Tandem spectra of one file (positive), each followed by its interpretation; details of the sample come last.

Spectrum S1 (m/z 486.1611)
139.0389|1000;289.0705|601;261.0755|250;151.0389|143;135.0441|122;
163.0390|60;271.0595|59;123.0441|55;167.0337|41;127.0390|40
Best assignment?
Likely formula C21H24O12 ([M+NH4]+, ion C21H28NO12+). (p = 0.99). It comes off at 2.4 min.
Chance of each structure for C21H24O12 [M+NH4]+: OCC1OC(OC2(O)Cc3c(O)cc(O)cc3OC2c2ccc(O)c(O)c2)C(O)C(O)C1O, p=0.43 | OCC1OC(OC2(c3ccc(O)c(O)c3)Oc3cc(O)cc(O)c3CC2O)C(O)C(O)C1O, p=0.12 | Catechin-4-ol 3-O-glycopyranoside, OCC1OC(OC2C(O)c3c(O)cc(O)cc3OC2c2ccc(O)c(O)c2)C(O)C(O)C1O, p=0.03 | other, p=0.42

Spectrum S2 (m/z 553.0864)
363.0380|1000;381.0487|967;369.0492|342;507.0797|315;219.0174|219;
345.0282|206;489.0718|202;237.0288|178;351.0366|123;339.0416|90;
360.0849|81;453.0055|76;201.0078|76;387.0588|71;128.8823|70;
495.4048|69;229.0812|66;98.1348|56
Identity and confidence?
Unknown. It comes off at 2.4 min.

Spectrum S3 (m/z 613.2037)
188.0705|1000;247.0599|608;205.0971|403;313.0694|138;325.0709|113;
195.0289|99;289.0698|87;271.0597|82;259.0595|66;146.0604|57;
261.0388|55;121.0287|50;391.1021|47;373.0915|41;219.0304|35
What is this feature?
Not annotated. It comes off at 3.4 min.

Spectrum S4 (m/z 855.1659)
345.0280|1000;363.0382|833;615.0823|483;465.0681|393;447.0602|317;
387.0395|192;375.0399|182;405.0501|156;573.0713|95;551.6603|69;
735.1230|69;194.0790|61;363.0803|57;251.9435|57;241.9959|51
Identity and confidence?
Unknown. It comes off at 3.4 min.

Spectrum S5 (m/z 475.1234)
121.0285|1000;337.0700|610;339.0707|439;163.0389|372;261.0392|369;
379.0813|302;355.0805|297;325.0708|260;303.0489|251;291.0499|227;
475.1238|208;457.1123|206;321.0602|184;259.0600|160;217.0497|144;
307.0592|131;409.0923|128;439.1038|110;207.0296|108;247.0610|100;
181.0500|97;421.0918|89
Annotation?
Assigned ions: 339.0707 C15H15O9+, 163.0389 C9H7O3+, 121.0285 C7H5O2+. Composition C23H23O11+; not identified further. (p = 1.00). It comes off at 3.5 min.

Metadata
Sample origin: Cola nitida
Instrument: Orbitrap Fusion
Run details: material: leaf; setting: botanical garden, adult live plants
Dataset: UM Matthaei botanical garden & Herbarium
